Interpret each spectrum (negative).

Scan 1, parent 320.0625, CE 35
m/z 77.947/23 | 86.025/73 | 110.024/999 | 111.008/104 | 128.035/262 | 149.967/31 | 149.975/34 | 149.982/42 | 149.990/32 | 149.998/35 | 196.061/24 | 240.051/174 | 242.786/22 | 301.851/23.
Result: Ion C11H14NO10-, likely [M-H]- of C11H15NO10; structure open. Likely class: Carboxylic acids and derivatives. It comes off at 2.9 min.
Assigned peaks: 86.025 = C3H4NO2-; 110.024 = C5H4NO2-; 111.008 = C5H3O3-; 128.035 = C5H6NO3-; 240.051 = C10H10NO6- loss of CH4O4
Ranked candidates for C11H15NO10 [M-H]-: 47% O=C(O)CCC(NC(=O)CC(O)(CC(=O)O)C(=O)O)C(=O)O; 30% O=C(O)CCC(NC(=O)C(O)(CC(=O)O)CC(=O)O)C(=O)O; 23% something else

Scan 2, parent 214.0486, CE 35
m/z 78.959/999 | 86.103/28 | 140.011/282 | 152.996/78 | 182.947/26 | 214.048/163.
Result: The ion is C5H13NO6P-. It comes off at 2.9 min.
Assigned peaks: 78.959 = O3P-; 140.011 = C2H7NO4P- loss of C3H6O2; 152.996 = C3H6O5P- loss of C2H7NO; 214.048 = C5H13NO6P- precursor

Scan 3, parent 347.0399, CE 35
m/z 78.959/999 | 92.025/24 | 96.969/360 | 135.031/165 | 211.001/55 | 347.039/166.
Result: Neutral formula C10H13N4O8P ([M-H]-); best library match Inosine-5'-monophosphate, SMILES O=c1[nH]cnc2c1ncn2C1OC(COP(=O)(O)O)C(O)C1O. It comes off at 2.9 min.
Assigned peaks: 78.959 = O3P- metaphosphate; 92.025 = C4H2N3-; 96.969 = H2O4P- dihydrogen phosphate; 135.031 = C5H3N4O- (*n1cnc2c(=O)[nH]cnc21); 211.001 = C5H8O7P- (*C1OC(COP(=O)(O)O)C(O)C1O); 347.039 = C10H12N4O8P- precursor

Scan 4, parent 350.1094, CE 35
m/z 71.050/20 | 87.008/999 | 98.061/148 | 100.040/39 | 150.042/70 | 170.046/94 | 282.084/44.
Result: Ion C13H20NO10-, likely [M-H]- of C13H21NO10; structure open. Likely class: Organooxygen compounds. It comes off at 2.9 min.
Assigned peaks: 87.008 = C3H3O3-; 98.061 = C5H8NO-; 170.046 = C7H8NO4-
Ranked candidates for C13H21NO10 [M-H]-: 47% N-Acetyl-9-O-acetylneuraminic acid, CC(=O)NC1C(O)CC(O)(C(=O)O)OC1C(O)C(O)COC(C)=O; 10% 7-O-Acetyl-N-acetylneuraminic acid, CC(=O)NC1C(O)CC(O)(C(=O)O)OC1C(OC(C)=O)C(O)CO; 5% CC(=O)NC(C(O)CC(=O)C(=O)O)C(O)C(O)C(O)COC(C)=O; 4% CC(=O)NC1C(O)CC(O)(C(=O)O)OC1C(O)C(CO)OC(C)=O; 3% CC(=O)NC1C(OC(C)=O)CC(O)(C(=O)O)OC1C(O)C(O)CO; 31% something else

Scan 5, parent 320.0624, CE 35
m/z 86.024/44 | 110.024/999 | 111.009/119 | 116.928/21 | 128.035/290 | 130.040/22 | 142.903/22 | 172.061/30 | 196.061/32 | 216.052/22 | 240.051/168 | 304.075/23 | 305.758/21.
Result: Ion C11H14NO10-, likely [M-H]- of C11H15NO10; structure open. Likely class: Carboxylic acids and derivatives. It comes off at 2.9 min.
Assigned peaks: 86.024 = C3H4NO2-; 110.024 = C5H4NO2-; 111.009 = C5H3O3-; 128.035 = C5H6NO3-; 240.051 = C10H10NO6- loss of CH4O4
Ranked candidates for C11H15NO10 [M-H]-: 47% O=C(O)CCC(NC(=O)CC(O)(CC(=O)O)C(=O)O)C(=O)O; 30% O=C(O)CCC(NC(=O)C(O)(CC(=O)O)CC(=O)O)C(=O)O; 23% something else

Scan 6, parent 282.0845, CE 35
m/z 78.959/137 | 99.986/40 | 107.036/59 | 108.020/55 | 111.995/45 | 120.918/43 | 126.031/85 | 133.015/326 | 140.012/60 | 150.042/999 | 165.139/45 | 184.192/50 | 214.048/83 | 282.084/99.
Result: [M-H]-, C10H13N5O5, c1(=N)nc(O)c2ncn(C3OC(CO)C(O)C3O)c2[nH]1, Guanosine [level 2]. It comes off at 3.0 min.
Assigned peaks: 107.036 = C4H3N4-; 108.020 = C4H2N3O-; 126.031 = C4H4N3O2-; 150.042 = C5H4N5O- (*n1cnc2c(O)nc(=N)[nH]c21); 282.084 = C10H12N5O5- precursor

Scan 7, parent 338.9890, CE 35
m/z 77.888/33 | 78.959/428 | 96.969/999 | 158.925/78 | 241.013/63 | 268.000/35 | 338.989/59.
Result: Ion C6H13O12P2-, likely [M-H]- of C6H14O12P2; structure open. Likely class: Organooxygen compounds. It comes off at 3.0 min.
Assigned peaks: 78.959 = O3P-; 96.969 = H2O4P-; 338.989 = C6H13O12P2- precursor
Ranked candidates for C6H14O12P2 [M-H]-: 30% Fosfructose, O=P(O)(O)OCC1OC(O)(COP(=O)(O)O)C(O)C1O; 14% 1,6-di-O-phosphono-fructose, O=C(COP(=O)(O)O)C(O)C(O)C(O)COP(=O)(O)O; 13% Fructose 2,6-bisphosphate, O=P(O)(O)OCC1OC(CO)(OP(=O)(O)O)C(O)C1O; 43% something else

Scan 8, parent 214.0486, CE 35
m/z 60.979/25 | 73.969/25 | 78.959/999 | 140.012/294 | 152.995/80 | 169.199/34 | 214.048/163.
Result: The ion is C5H13NO6P-. Likely class: Glycerophospholipids. It comes off at 3.0 min.
Assigned peaks: 78.959 = O3P-; 140.012 = C2H7NO4P- loss of C3H6O2; 152.995 = C3H6O5P- loss of C2H7NO; 214.048 = C5H13NO6P- precursor

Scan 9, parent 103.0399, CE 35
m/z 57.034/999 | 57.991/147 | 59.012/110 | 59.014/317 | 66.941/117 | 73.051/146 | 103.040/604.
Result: The ion is C4H7O3-. It comes off at 3.0 min.
Assigned peaks: 57.034 = C3H5O- loss of CH2O2; 59.014 = C2H3O2- loss of C2H4O; 103.040 = C4H7O3- precursor

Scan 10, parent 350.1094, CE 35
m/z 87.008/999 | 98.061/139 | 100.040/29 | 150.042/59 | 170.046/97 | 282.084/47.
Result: Ion C13H20NO10-, likely [M-H]- of C13H21NO10; structure open. Likely class: Organooxygen compounds. It comes off at 3.0 min.
Assigned peaks: 87.008 = C3H3O3-; 98.061 = C5H8NO-; 170.046 = C7H8NO4-
Ranked candidates for C13H21NO10 [M-H]-: 47% N-Acetyl-9-O-acetylneuraminic acid, CC(=O)NC1C(O)CC(O)(C(=O)O)OC1C(O)C(O)COC(C)=O; 10% 7-O-Acetyl-N-acetylneuraminic acid, CC(=O)NC1C(O)CC(O)(C(=O)O)OC1C(OC(C)=O)C(O)CO; 5% CC(=O)NC(C(O)CC(=O)C(=O)O)C(O)C(O)C(O)COC(C)=O; 4% CC(=O)NC1C(O)CC(O)(C(=O)O)OC1C(O)C(CO)OC(C)=O; 3% CC(=O)NC1C(OC(C)=O)CC(O)(C(=O)O)OC1C(O)C(O)CO; 31% something else

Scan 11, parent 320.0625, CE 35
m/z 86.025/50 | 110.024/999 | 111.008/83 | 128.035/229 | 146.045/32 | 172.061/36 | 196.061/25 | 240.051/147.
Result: Ion C11H14NO10-, likely [M-H]- of C11H15NO10; structure open. Likely class: Carboxylic acids and derivatives. It comes off at 3.0 min.
Assigned peaks: 86.025 = C3H4NO2-; 110.024 = C5H4NO2-; 111.008 = C5H3O3-; 128.035 = C5H6NO3-; 240.051 = C10H10NO6- loss of CH4O4
Ranked candidates for C11H15NO10 [M-H]-: 47% O=C(O)CCC(NC(=O)CC(O)(CC(=O)O)C(=O)O)C(=O)O; 30% O=C(O)CCC(NC(=O)C(O)(CC(=O)O)CC(=O)O)C(=O)O; 23% something else

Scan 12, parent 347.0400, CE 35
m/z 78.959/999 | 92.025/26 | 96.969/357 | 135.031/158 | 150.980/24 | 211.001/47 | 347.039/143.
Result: Level 2: Inosine-5'-monophosphate | C10H13N4O8P | [M-H]- | O=c1[nH]cnc2c1ncn2C1OC(COP(=O)(O)O)C(O)C1O. Belongs to Nucleosides, nucleotides, and analogues / Purine nucleotides. It comes off at 3.0 min.
Assigned peaks: 78.959 = O3P- metaphosphate; 92.025 = C4H2N3-; 96.969 = H2O4P- dihydrogen phosphate; 135.031 = C5H3N4O- (*n1cnc2c(=O)[nH]cnc21); 150.980 = C3H4O5P-; 211.001 = C5H8O7P- (*C1OC(COP(=O)(O)O)C(O)C1O); 347.039 = C10H12N4O8P- precursor

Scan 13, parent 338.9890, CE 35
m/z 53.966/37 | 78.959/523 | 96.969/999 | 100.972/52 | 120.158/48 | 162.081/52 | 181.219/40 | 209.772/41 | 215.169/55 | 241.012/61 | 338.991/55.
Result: Ion C6H13O12P2-, likely [M-H]- of C6H14O12P2; structure open. Likely class: Organooxygen compounds. It comes off at 3.1 min.
Assigned peaks: 78.959 = O3P-; 96.969 = H2O4P-; 241.012 = C6H10O8P- loss of H3PO4; 338.991 = C6H13O12P2- precursor
Ranked candidates for C6H14O12P2 [M-H]-: 30% Fosfructose, O=P(O)(O)OCC1OC(O)(COP(=O)(O)O)C(O)C1O; 14% 1,6-di-O-phosphono-fructose, O=C(COP(=O)(O)O)C(O)C(O)C(O)COP(=O)(O)O; 13% Fructose 2,6-bisphosphate, O=P(O)(O)OCC1OC(CO)(OP(=O)(O)O)C(O)C1O; 43% something else

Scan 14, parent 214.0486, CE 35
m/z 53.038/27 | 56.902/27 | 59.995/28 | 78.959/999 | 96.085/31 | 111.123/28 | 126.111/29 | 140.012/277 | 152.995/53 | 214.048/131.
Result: The ion is C5H13NO6P-. Likely class: Glycerophospholipids. It comes off at 3.1 min.
Assigned peaks: 78.959 = O3P-; 140.012 = C2H7NO4P- loss of C3H6O2; 152.995 = C3H6O5P- loss of C2H7NO; 214.048 = C5H13NO6P- precursor

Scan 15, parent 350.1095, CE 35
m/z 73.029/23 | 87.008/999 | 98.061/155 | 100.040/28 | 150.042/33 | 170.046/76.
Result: Ion C13H20NO10-, likely [M-H]- of C13H21NO10; structure open. Likely class: Organooxygen compounds. It comes off at 3.1 min.
Assigned peaks: 87.008 = C3H3O3-; 98.061 = C5H8NO-; 170.046 = C7H8NO4-
Ranked candidates for C13H21NO10 [M-H]-: 47% N-Acetyl-9-O-acetylneuraminic acid, CC(=O)NC1C(O)CC(O)(C(=O)O)OC1C(O)C(O)COC(C)=O; 10% 7-O-Acetyl-N-acetylneuraminic acid, CC(=O)NC1C(O)CC(O)(C(=O)O)OC1C(OC(C)=O)C(O)CO; 5% CC(=O)NC(C(O)CC(=O)C(=O)O)C(O)C(O)C(O)COC(C)=O; 4% CC(=O)NC1C(O)CC(O)(C(=O)O)OC1C(O)C(CO)OC(C)=O; 3% CC(=O)NC1C(OC(C)=O)CC(O)(C(=O)O)OC1C(O)C(O)CO; 31% something else

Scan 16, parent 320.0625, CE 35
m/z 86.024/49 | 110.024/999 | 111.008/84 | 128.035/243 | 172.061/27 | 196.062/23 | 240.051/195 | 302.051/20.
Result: Ion C11H14NO10-, likely [M-H]- of C11H15NO10; structure open. Likely class: Carboxylic acids and derivatives. It comes off at 3.1 min.
Assigned peaks: 86.024 = C3H4NO2-; 110.024 = C5H4NO2-; 111.008 = C5H3O3-; 128.035 = C5H6NO3-; 240.051 = C10H10NO6- loss of CH4O4
Ranked candidates for C11H15NO10 [M-H]-: 47% O=C(O)CCC(NC(=O)CC(O)(CC(=O)O)C(=O)O)C(=O)O; 30% O=C(O)CCC(NC(=O)C(O)(CC(=O)O)CC(=O)O)C(=O)O; 23% something else

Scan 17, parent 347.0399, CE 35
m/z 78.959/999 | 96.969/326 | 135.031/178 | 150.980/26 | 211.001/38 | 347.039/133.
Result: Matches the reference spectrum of Inosine-5'-monophosphate. Formula C10H13N4O8P, ion [M-H]-, structure O=c1[nH]cnc2c1ncn2C1OC(COP(=O)(O)O)C(O)C1O. It comes off at 3.1 min.
Assigned peaks: 78.959 = O3P- metaphosphate; 96.969 = H2O4P- dihydrogen phosphate; 135.031 = C5H3N4O- (*n1cnc2c(=O)[nH]cnc21); 150.980 = C3H4O5P-; 347.039 = C10H12N4O8P- precursor

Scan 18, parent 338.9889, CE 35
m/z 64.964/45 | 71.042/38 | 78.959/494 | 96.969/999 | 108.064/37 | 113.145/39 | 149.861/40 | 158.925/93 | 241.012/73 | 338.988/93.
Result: Ion C6H13O12P2-, likely [M-H]- of C6H14O12P2; structure open. Likely class: Organooxygen compounds. It comes off at 3.1 min.
Assigned peaks: 78.959 = O3P-; 96.969 = H2O4P-; 241.012 = C6H10O8P- loss of H3PO4; 338.988 = C6H13O12P2- precursor
Ranked candidates for C6H14O12P2 [M-H]-: 30% Fosfructose, O=P(O)(O)OCC1OC(O)(COP(=O)(O)O)C(O)C1O; 14% 1,6-di-O-phosphono-fructose, O=C(COP(=O)(O)O)C(O)C(O)C(O)COP(=O)(O)O; 13% Fructose 2,6-bisphosphate, O=P(O)(O)OCC1OC(CO)(OP(=O)(O)O)C(O)C1O; 43% something else

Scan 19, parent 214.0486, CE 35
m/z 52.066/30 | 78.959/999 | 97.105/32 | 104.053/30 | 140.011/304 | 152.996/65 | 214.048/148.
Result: The ion is C5H13NO6P-. It comes off at 3.2 min.
Assigned peaks: 78.959 = O3P-; 140.011 = C2H7NO4P- loss of C3H6O2; 152.996 = C3H6O5P- loss of C2H7NO; 214.048 = C5H13NO6P- precursor

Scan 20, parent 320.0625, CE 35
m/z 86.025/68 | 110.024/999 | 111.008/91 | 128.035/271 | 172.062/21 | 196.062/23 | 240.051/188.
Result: Ion C11H14NO10-, likely [M-H]- of C11H15NO10; structure open. It comes off at 3.2 min.
Assigned peaks: 86.025 = C3H4NO2-; 110.024 = C5H4NO2-; 111.008 = C5H3O3-; 128.035 = C5H6NO3-; 240.051 = C10H10NO6- loss of CH4O4
Ranked candidates for C11H15NO10 [M-H]-: 47% O=C(O)CCC(NC(=O)CC(O)(CC(=O)O)C(=O)O)C(=O)O; 30% O=C(O)CCC(NC(=O)C(O)(CC(=O)O)CC(=O)O)C(=O)O; 23% something else

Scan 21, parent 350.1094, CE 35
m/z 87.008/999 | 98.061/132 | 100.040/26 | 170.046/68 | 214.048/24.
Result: Ion C13H20NO10-, likely [M-H]- of C13H21NO10; structure open. Likely class: Organooxygen compounds. It comes off at 3.2 min.
Assigned peaks: 87.008 = C3H3O3-; 98.061 = C5H8NO-; 170.046 = C7H8NO4-
Ranked candidates for C13H21NO10 [M-H]-: 47% N-Acetyl-9-O-acetylneuraminic acid, CC(=O)NC1C(O)CC(O)(C(=O)O)OC1C(O)C(O)COC(C)=O; 10% 7-O-Acetyl-N-acetylneuraminic acid, CC(=O)NC1C(O)CC(O)(C(=O)O)OC1C(OC(C)=O)C(O)CO; 5% CC(=O)NC(C(O)CC(=O)C(=O)O)C(O)C(O)C(O)COC(C)=O; 4% CC(=O)NC1C(O)CC(O)(C(=O)O)OC1C(O)C(CO)OC(C)=O; 3% CC(=O)NC1C(OC(C)=O)CC(O)(C(=O)O)OC1C(O)C(O)CO; 31% something else

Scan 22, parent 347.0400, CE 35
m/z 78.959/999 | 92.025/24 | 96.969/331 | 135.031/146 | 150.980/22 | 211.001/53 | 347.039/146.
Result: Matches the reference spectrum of Inosine-5'-monophosphate. Formula C10H13N4O8P, ion [M-H]-, structure O=c1[nH]cnc2c1ncn2C1OC(COP(=O)(O)O)C(O)C1O. Belongs to Nucleosides, nucleotides, and analogues / Purine nucleotides. It comes off at 3.2 min.
Assigned peaks: 78.959 = O3P- metaphosphate; 92.025 = C4H2N3-; 96.969 = H2O4P- dihydrogen phosphate; 135.031 = C5H3N4O- (*n1cnc2c(=O)[nH]cnc21); 150.980 = C3H4O5P-; 211.001 = C5H8O7P- (*C1OC(COP(=O)(O)O)C(O)C1O); 347.039 = C10H12N4O8P- precursor

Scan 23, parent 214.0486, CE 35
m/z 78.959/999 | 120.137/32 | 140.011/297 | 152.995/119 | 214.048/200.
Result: The ion is C5H13NO6P-. Likely class: Glycerophospholipids. It comes off at 3.2 min.
Assigned peaks: 78.959 = O3P-; 140.011 = C2H7NO4P- loss of C3H6O2; 152.995 = C3H6O5P- loss of C2H7NO; 214.048 = C5H13NO6P- precursor

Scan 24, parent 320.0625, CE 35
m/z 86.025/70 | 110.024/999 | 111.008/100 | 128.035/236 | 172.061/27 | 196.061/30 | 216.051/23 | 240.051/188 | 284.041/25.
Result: Ion C11H14NO10-, likely [M-H]- of C11H15NO10; structure open. Likely class: Carboxylic acids and derivatives. It comes off at 3.3 min.
Assigned peaks: 86.025 = C3H4NO2-; 110.024 = C5H4NO2-; 111.008 = C5H3O3-; 128.035 = C5H6NO3-; 240.051 = C10H10NO6- loss of CH4O4
Ranked candidates for C11H15NO10 [M-H]-: 47% O=C(O)CCC(NC(=O)CC(O)(CC(=O)O)C(=O)O)C(=O)O; 30% O=C(O)CCC(NC(=O)C(O)(CC(=O)O)CC(=O)O)C(=O)O; 23% something else

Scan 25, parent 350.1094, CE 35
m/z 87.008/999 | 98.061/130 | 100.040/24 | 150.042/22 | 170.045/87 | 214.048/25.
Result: Ion C13H20NO10-, likely [M-H]- of C13H21NO10; structure open. Likely class: Organooxygen compounds. It comes off at 3.3 min.
Assigned peaks: 87.008 = C3H3O3-; 98.061 = C5H8NO-; 170.045 = C7H8NO4-
Ranked candidates for C13H21NO10 [M-H]-: 47% N-Acetyl-9-O-acetylneuraminic acid, CC(=O)NC1C(O)CC(O)(C(=O)O)OC1C(O)C(O)COC(C)=O; 10% 7-O-Acetyl-N-acetylneuraminic acid, CC(=O)NC1C(O)CC(O)(C(=O)O)OC1C(OC(C)=O)C(O)CO; 5% CC(=O)NC(C(O)CC(=O)C(=O)O)C(O)C(O)C(O)COC(C)=O; 4% CC(=O)NC1C(O)CC(O)(C(=O)O)OC1C(O)C(CO)OC(C)=O; 3% CC(=O)NC1C(OC(C)=O)CC(O)(C(=O)O)OC1C(O)C(O)CO; 31% something else

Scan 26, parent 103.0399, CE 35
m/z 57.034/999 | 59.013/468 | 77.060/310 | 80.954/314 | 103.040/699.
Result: The ion is C4H7O3-. It comes off at 3.3 min.
Assigned peaks: 57.034 = C3H5O- loss of CH2O2; 59.013 = C2H3O2- loss of C2H4O; 103.040 = C4H7O3- precursor

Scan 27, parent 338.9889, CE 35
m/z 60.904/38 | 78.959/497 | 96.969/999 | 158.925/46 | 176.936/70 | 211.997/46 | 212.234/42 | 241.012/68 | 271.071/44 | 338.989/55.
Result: Ion C6H13O12P2-, likely [M-H]- of C6H14O12P2; structure open. Likely class: Organooxygen compounds. It comes off at 3.3 min.
Assigned peaks: 78.959 = O3P-; 96.969 = H2O4P-; 241.012 = C6H10O8P- loss of H3PO4; 338.989 = C6H13O12P2- precursor
Ranked candidates for C6H14O12P2 [M-H]-: 30% Fosfructose, O=P(O)(O)OCC1OC(O)(COP(=O)(O)O)C(O)C1O; 14% 1,6-di-O-phosphono-fructose, O=C(COP(=O)(O)O)C(O)C(O)C(O)COP(=O)(O)O; 13% Fructose 2,6-bisphosphate, O=P(O)(O)OCC1OC(CO)(OP(=O)(O)O)C(O)C1O; 43% something else

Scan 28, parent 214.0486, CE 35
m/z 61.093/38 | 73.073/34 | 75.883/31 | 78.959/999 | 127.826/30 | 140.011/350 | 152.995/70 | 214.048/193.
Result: The ion is C5H13NO6P-. It comes off at 3.3 min.
Assigned peaks: 78.959 = O3P-; 140.011 = C2H7NO4P- loss of C3H6O2; 152.995 = C3H6O5P- loss of C2H7NO; 214.048 = C5H13NO6P- precursor

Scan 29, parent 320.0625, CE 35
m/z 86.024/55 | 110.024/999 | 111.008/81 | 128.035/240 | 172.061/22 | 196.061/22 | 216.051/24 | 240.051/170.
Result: Ion C11H14NO10-, likely [M-H]- of C11H15NO10; structure open. Likely class: Carboxylic acids and derivatives. It comes off at 3.4 min.
Assigned peaks: 86.024 = C3H4NO2-; 110.024 = C5H4NO2-; 111.008 = C5H3O3-; 128.035 = C5H6NO3-; 240.051 = C10H10NO6- loss of CH4O4
Ranked candidates for C11H15NO10 [M-H]-: 47% O=C(O)CCC(NC(=O)CC(O)(CC(=O)O)C(=O)O)C(=O)O; 30% O=C(O)CCC(NC(=O)C(O)(CC(=O)O)CC(=O)O)C(=O)O; 23% something else

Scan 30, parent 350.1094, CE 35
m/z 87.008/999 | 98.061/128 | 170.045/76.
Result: Ion C13H20NO10-, likely [M-H]- of C13H21NO10; structure open. Likely class: Organooxygen compounds. It comes off at 3.4 min.
Assigned peaks: 87.008 = C3H3O3-; 98.061 = C5H8NO-; 170.045 = C7H8NO4-
Ranked candidates for C13H21NO10 [M-H]-: 47% N-Acetyl-9-O-acetylneuraminic acid, CC(=O)NC1C(O)CC(O)(C(=O)O)OC1C(O)C(O)COC(C)=O; 10% 7-O-Acetyl-N-acetylneuraminic acid, CC(=O)NC1C(O)CC(O)(C(=O)O)OC1C(OC(C)=O)C(O)CO; 5% CC(=O)NC(C(O)CC(=O)C(=O)O)C(O)C(O)C(O)COC(C)=O; 4% CC(=O)NC1C(O)CC(O)(C(=O)O)OC1C(O)C(CO)OC(C)=O; 3% CC(=O)NC1C(OC(C)=O)CC(O)(C(=O)O)OC1C(O)C(O)CO; 31% something else

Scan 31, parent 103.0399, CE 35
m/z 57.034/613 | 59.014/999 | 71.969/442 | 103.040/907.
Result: The ion is C4H7O3-. It comes off at 3.4 min.
Assigned peaks: 57.034 = C3H5O- loss of CH2O2; 59.014 = C2H3O2- loss of C2H4O; 103.040 = C4H7O3- precursor

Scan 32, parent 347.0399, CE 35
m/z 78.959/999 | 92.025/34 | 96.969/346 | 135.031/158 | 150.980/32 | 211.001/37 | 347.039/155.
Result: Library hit: Inosine-5'-monophosphate; C10H13N4O8P; [M-H]-; P(=O)(O)(O)OCC1OC(n2cnc3c(=O)[nH]cnc32)C(O)C1O. Belongs to Purine nucleotides. It comes off at 3.4 min.
Assigned peaks: 78.959 = O3P- metaphosphate; 92.025 = C4H2N3-; 96.969 = H2O4P- dihydrogen phosphate; 135.031 = C5H3N4O- (*n1cnc2c(=O)[nH]cnc21); 150.980 = C3H4O5P-; 211.001 = C5H8O7P- (*C1OC(COP(=O)(O)O)C(O)C1O); 347.039 = C10H12N4O8P- precursor

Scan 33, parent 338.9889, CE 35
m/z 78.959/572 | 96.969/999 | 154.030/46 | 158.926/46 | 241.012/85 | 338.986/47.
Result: Ion C6H13O12P2-, likely [M-H]- of C6H14O12P2; structure open. Likely class: Organooxygen compounds. It comes off at 3.4 min.
Assigned peaks: 78.959 = O3P-; 96.969 = H2O4P-; 241.012 = C6H10O8P- loss of H3PO4; 338.986 = C6H13O12P2- precursor
Ranked candidates for C6H14O12P2 [M-H]-: 30% Fosfructose, O=P(O)(O)OCC1OC(O)(COP(=O)(O)O)C(O)C1O; 14% 1,6-di-O-phosphono-fructose, O=C(COP(=O)(O)O)C(O)C(O)C(O)COP(=O)(O)O; 13% Fructose 2,6-bisphosphate, O=P(O)(O)OCC1OC(CO)(OP(=O)(O)O)C(O)C1O; 43% something else

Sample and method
Organism or sample type: Homo sapiens
MS platform: Thermo Fusion Tribrid Orbitrap
Clinical group: non-IBD control
Treatment: none (non-IBD control)
Material: colon biopsy
This injection: sample source: Biopsy; factor: Control; chromatography: Reversed phase; ACQUITY UPLC CSH C18 (100 x 1 mm, 1.7 um)
Study: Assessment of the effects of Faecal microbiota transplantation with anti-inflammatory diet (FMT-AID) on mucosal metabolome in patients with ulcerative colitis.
